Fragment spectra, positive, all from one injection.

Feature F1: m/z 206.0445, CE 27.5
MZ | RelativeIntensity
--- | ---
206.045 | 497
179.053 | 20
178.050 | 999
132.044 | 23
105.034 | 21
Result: Likely formula C10H7NO4 ([M+H]+, ion C10H8NO4+). Class: Quinolines and derivatives. Estimated probability 0.99.
Annotated peaks: 178.050: C9H8NO3+ (loss of CO); 206.045: precursor
Structure candidates for C10H7NO4 [M+H]+, most likely first: xanthurenic acid, O=C(O)c1cc(O)c2cccc(O)c2n1 (36%); 6-hydroxykynurenic acid, O=C(O)c1cc(=O)c2cc(O)ccc2[nH]1 (4%); none of these (60%)

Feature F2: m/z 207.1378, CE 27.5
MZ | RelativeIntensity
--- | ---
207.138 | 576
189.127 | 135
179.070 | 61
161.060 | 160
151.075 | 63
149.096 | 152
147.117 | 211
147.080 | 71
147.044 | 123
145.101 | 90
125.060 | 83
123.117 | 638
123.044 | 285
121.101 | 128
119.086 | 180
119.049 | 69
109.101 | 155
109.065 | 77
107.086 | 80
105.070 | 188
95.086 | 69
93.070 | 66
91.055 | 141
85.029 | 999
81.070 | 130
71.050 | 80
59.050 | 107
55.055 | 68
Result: Ion formula C13H19O2+; adduct and structure open. Estimated probability 1.00.
Annotated peaks: 55.055: C4H7+; 59.050: C3H7O+; 71.050: C4H7O+; 81.070: C6H9+; 85.029: C4H5O2+; 91.055: C7H7+; 93.070: C7H9+; 95.086: C7H11+; 105.070: C8H9+; 107.086: C8H11+; 109.065: C7H9O+ (loss of C6H10O); 109.101: C8H13+ (loss of C5H6O2); 119.049: C8H7O+ (loss of C5H12O); 119.086: C9H11+ (loss of C4H8O2); 121.101: C9H13+ (loss of C4H6O2); 123.044: C7H7O2+ (loss of C6H12); 123.117: C9H15+ (loss of C4H4O2); 125.060: C7H9O2+ (loss of C6H10); 145.101: C11H13+ (loss of C2H6O2); 147.080: C10H11O+ (loss of C3H8O); 147.117: C11H15+ (loss of C2H4O2); 149.096: C10H13O+ (loss of C3H6O); 151.075: C9H11O2+ (loss of C4H8); 189.127: C13H17O+ (loss of H2O); 207.138: precursor

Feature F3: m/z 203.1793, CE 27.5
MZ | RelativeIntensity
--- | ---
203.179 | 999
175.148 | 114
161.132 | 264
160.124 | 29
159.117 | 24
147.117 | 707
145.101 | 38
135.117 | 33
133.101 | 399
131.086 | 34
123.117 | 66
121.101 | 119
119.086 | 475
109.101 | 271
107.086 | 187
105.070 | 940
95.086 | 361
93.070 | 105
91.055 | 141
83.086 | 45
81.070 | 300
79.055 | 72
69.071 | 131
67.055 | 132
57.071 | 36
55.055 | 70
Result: Ion formula C15H23+; adduct and structure open. Estimated probability 1.00.
Annotated peaks: 55.055: C4H7+; 67.055: C5H7+; 69.071: C5H9+; 79.055: C6H7+; 81.070: C6H9+; 83.086: C6H11+; 91.055: C7H7+; 93.070: C7H9+; 95.086: C7H11+; 105.070: C8H9+ (loss of C7H14); 107.086: C8H11+ (loss of C7H12); 109.101: C8H13+ (loss of C7H10); 119.086: C9H11+ (loss of C6H12); 121.101: C9H13+ (loss of C6H10); 123.117: C9H15+ (loss of C6H8); 133.101: C10H13+ (loss of C5H10); 145.101: C11H13+ (loss of C4H10); 147.117: C11H15+ (loss of C4H8); 161.132: C12H17+ (loss of C3H6); 175.148: C13H19+ (loss of C2H4); 203.179: precursor

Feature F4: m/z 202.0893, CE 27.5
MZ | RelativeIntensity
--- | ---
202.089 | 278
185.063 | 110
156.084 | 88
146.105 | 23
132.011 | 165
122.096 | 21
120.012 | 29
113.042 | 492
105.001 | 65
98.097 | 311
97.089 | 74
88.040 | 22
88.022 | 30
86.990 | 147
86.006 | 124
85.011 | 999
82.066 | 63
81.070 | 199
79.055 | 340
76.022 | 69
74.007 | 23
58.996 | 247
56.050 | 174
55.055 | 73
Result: Ion formula C9H16NO2S+; adduct and structure open. Class: Carboxylic acids and derivatives. Estimated probability 0.99.
Annotated peaks: 55.055: C4H7+; 56.050: C3H6N+; 58.996: C2H3S+; 76.022: C2H6NS+; 79.055: C6H7+; 81.070: C6H9+; 82.066: C5H8N+; 85.011: C4H5S+; 86.006: C3H4NS+; 86.990: C3H3OS+; 98.097: C6H12N+; 105.001: C3H5O2S+ (loss of C6H11N); 113.042: C6H9S+ (loss of C3H7NO2); 132.011: C4H6NO2S+ (loss of C5H10); 156.084: C8H14NS+ (loss of CH2O2); 185.063: C9H13O2S+ (loss of NH3); 202.089: precursor

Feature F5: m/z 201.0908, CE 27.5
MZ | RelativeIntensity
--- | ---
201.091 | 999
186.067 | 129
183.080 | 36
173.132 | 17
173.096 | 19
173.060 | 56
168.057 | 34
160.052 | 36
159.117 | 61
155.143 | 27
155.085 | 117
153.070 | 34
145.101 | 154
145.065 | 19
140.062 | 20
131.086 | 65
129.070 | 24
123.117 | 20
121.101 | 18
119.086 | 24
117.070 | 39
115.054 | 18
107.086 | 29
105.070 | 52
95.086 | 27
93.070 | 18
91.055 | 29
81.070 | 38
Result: Ion formula C13H13O2+; adduct and structure open. Estimated probability 1.00.
Annotated peaks: 81.070: C6H9+; 91.055: C7H7+; 93.070: C7H9+; 105.070: C8H9+ (loss of C5H4O2); 115.054: C9H7+ (loss of C4H6O2); 117.070: C9H9+ (loss of C4H4O2); 119.086: C9H11+ (loss of C4H2O2); 129.070: C10H9+ (loss of C3H4O2); 131.086: C10H11+ (loss of C3H2O2); 140.062: C11H8+•; 145.065: C10H9O+ (loss of C3H4O); 145.101: C11H13+ (loss of C2O2); 153.070: C12H9+ (loss of CH4O2); 155.085: C12H11+ (loss of CH2O2); 160.052: C10H8O2+•; 168.057: C12H8O+•; 173.060: C11H9O2+ (loss of C2H4); 173.096: C12H13O+ (loss of CO); 183.080: C13H11O+ (loss of H2O); 186.067: C12H10O2+•; 201.091: precursor

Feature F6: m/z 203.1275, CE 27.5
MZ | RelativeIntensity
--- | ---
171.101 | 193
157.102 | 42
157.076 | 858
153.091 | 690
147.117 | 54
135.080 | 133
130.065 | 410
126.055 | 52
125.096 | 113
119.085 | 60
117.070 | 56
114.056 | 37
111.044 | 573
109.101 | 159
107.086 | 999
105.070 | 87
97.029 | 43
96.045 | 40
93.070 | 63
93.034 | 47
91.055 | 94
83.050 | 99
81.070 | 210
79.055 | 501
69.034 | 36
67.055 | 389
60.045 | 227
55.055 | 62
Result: Likely formula C10H18O4 ([M+H]+, ion C10H19O4+). Estimated probability 0.92.
Annotated peaks: 55.055: C4H7+; 67.055: C5H7+; 79.055: C6H7+; 81.070: C6H9+; 83.050: C5H7O+; 91.055: C7H7+; 93.034: C6H5O+; 93.070: C7H9+; 97.029: C5H5O2+; 105.070: C8H9+ (loss of C2H10O4); 107.086: C8H11+ (loss of C2H8O4); 109.101: C8H13+ (loss of C2H6O4); 111.044: C6H7O2+ (loss of C4H12O2); 117.070: C9H9+ (loss of CH10O4); 119.085: C9H11+ (loss of CH8O4); 125.096: C8H13O+ (loss of C2H6O3); 135.080: C9H11O+ (loss of CH8O3); 153.091: C9H13O2+ (loss of CH6O2); 171.101: C9H15O3+ (loss of CH4O)

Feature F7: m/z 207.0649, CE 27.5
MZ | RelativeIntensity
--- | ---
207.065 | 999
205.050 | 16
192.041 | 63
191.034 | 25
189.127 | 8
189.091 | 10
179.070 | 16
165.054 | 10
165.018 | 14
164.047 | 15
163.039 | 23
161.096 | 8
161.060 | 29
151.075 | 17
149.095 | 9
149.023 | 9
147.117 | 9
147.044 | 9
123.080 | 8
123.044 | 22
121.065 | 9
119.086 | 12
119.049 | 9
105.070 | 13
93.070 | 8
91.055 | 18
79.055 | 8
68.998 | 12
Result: Ion formula C11H11O4+; adduct and structure open. Estimated probability 1.00.
Annotated peaks: 68.998: C3HO2+; 79.055: C6H7+; 91.055: C7H7+; 93.070: C7H9+; 105.070: C8H9+; 119.049: C8H7O+ (loss of C3H4O3); 119.086: C9H11+ (loss of C2O4); 121.065: C8H9O+ (loss of C3H2O3); 123.044: C7H7O2+ (loss of C4H4O2); 123.080: C8H11O+ (loss of C3O3); 147.044: C9H7O2+ (loss of C2H4O2); 149.023: C8H5O3+ (loss of C3H6O); 151.075: C9H11O2+ (loss of C2O2); 161.060: C10H9O2+ (loss of CH2O2); 163.039: C9H7O3+ (loss of C2H4O); 164.047: C9H8O3+•; 165.018: C8H5O4+ (loss of C3H6); 165.054: C9H9O3+ (loss of C2H2O); 179.070: C10H11O3+ (loss of CO); 191.034: C10H7O4+ (loss of CH4); 192.041: C10H8O4+•; 207.065: precursor

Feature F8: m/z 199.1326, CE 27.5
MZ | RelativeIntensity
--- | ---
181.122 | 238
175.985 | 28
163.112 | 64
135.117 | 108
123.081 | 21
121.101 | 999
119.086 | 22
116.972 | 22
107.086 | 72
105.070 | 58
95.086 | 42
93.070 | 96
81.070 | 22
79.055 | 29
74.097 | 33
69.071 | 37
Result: Ion formula C11H19O3+; adduct and structure open. Estimated probability 1.00.
Annotated peaks: 93.070: C7H9+; 95.086: C7H11+; 105.070: C8H9+ (loss of C3H10O3); 107.086: C8H11+ (loss of C3H8O3); 121.101: C9H13+ (loss of C2H6O3); 135.117: C10H15+ (loss of CH2O2 + H2O); 163.112: C11H15O+ (loss of 2 H2O); 181.122: C11H17O2+ (loss of H2O)

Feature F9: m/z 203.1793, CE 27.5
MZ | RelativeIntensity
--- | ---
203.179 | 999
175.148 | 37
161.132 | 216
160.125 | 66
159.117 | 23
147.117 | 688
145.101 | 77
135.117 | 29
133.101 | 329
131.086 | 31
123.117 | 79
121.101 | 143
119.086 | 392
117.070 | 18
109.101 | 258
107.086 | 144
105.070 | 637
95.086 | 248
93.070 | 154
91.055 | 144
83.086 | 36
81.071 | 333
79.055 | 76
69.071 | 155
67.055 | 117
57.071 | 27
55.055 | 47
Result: Ion formula C15H23+; adduct and structure open. Estimated probability 1.00.
Annotated peaks: 55.055: C4H7+; 67.055: C5H7+; 69.071: C5H9+; 79.055: C6H7+; 81.071: C6H9+; 83.086: C6H11+; 91.055: C7H7+; 93.070: C7H9+; 95.086: C7H11+; 105.070: C8H9+ (loss of C7H14); 107.086: C8H11+ (loss of C7H12); 109.101: C8H13+ (loss of C7H10); 119.086: C9H11+ (loss of C6H12); 121.101: C9H13+ (loss of C6H10); 123.117: C9H15+ (loss of C6H8); 131.086: C10H11+ (loss of C5H12); 133.101: C10H13+ (loss of C5H10); 135.117: C10H15+ (loss of C5H8); 145.101: C11H13+ (loss of C4H10); 147.117: C11H15+ (loss of C4H8); 161.132: C12H17+ (loss of C3H6); 175.148: C13H19+ (loss of C2H4); 203.179: precursor

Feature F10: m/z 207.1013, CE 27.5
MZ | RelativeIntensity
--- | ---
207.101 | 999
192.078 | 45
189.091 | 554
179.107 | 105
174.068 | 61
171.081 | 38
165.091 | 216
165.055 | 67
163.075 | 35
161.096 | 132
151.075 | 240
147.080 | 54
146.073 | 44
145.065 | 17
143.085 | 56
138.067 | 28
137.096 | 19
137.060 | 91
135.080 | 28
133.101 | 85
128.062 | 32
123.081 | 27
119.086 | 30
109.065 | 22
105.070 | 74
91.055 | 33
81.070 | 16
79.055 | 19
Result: Likely formula C12H14O3 ([M+H]+, ion C12H15O3+). Estimated probability 0.92.
Annotated peaks: 91.055: C7H7+; 105.070: C8H9+; 119.086: C9H11+ (loss of C3H4O3); 123.081: C8H11O+ (loss of C4H4O2); 133.101: C10H13+ (loss of C2H2O3); 135.080: C9H11O+ (loss of C3H4O2); 137.060: C8H9O2+ (loss of C4H6O); 143.085: C11H11+ (loss of CH2O2 + H2O); 147.080: C10H11O+ (loss of C2H4O2); 151.075: C9H11O2+ (loss of C3H4O); 161.096: C11H13O+ (loss of CH2O2); 163.075: C10H11O2+ (loss of C2H4O); 165.055: C9H9O3+ (loss of C3H6); 165.091: C10H13O2+ (loss of C2H2O); 171.081: C12H11O+ (loss of 2 H2O); 174.068: C11H10O2+•; 179.107: C11H15O2+ (loss of CO); 189.091: C12H13O2+ (loss of H2O); 207.101: precursor

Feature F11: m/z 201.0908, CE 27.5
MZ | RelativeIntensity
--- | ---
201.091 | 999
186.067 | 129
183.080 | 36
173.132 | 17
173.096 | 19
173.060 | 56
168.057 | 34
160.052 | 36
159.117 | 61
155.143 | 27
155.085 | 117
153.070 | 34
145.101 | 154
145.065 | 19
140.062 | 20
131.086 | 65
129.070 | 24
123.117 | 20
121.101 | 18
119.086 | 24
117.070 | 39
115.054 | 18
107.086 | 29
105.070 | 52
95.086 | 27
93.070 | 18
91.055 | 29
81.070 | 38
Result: Ion formula C13H13O2+; adduct and structure open. Estimated probability 1.00.
Annotated peaks: 81.070: C6H9+; 91.055: C7H7+; 93.070: C7H9+; 105.070: C8H9+ (loss of C5H4O2); 115.054: C9H7+ (loss of C4H6O2); 117.070: C9H9+ (loss of C4H4O2); 119.086: C9H11+ (loss of C4H2O2); 129.070: C10H9+ (loss of C3H4O2); 131.086: C10H11+ (loss of C3H2O2); 140.062: C11H8+•; 145.065: C10H9O+ (loss of C3H4O); 145.101: C11H13+ (loss of C2O2); 153.070: C12H9+ (loss of CH4O2); 155.085: C12H11+ (loss of CH2O2); 160.052: C10H8O2+•; 168.057: C12H8O+•; 173.060: C11H9O2+ (loss of C2H4); 173.096: C12H13O+ (loss of CO); 183.080: C13H11O+ (loss of H2O); 186.067: C12H10O2+•; 201.091: precursor

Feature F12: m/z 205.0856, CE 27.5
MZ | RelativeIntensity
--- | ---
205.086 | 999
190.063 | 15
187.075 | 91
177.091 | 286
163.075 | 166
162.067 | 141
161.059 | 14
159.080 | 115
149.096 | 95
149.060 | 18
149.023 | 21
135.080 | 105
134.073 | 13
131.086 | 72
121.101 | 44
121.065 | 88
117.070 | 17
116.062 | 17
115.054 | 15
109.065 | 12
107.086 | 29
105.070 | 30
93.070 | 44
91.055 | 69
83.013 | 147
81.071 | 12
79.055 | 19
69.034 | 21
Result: Ion formula C12H13O3+; adduct and structure open. Estimated probability 1.00.
Annotated peaks: 69.034: C4H5O+; 79.055: C6H7+; 81.071: C6H9+; 83.013: C4H3O2+; 91.055: C7H7+; 93.070: C7H9+; 105.070: C8H9+; 107.086: C8H11+ (loss of C4H2O3); 109.065: C7H9O+ (loss of C5H4O2); 115.054: C9H7+ (loss of C3H6O3); 117.070: C9H9+ (loss of C3H4O3); 121.065: C8H9O+ (loss of C4H4O2); 121.101: C9H13+ (loss of C3O3); 131.086: C10H11+ (loss of C2H2O3); 135.080: C9H11O+ (loss of C3H2O2); 149.023: C8H5O3+ (loss of C4H8); 149.060: C9H9O2+ (loss of C3H4O); 149.096: C10H13O+ (loss of C2O2); 159.080: C11H11O+ (loss of CH2O2); 161.059: C10H9O2+ (loss of C2H4O); 162.067: C10H10O2+•; 163.075: C10H11O2+ (loss of C2H2O); 177.091: C11H13O2+ (loss of CO); 187.075: C12H11O2+ (loss of H2O); 205.086: precursor

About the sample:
Species named by the depositors: Hypericum longistylum
Mass spectrometer: Q Exactive
Data set: Reference metabolome of Hypericum longistylum, several tissues, redundant spectra removed
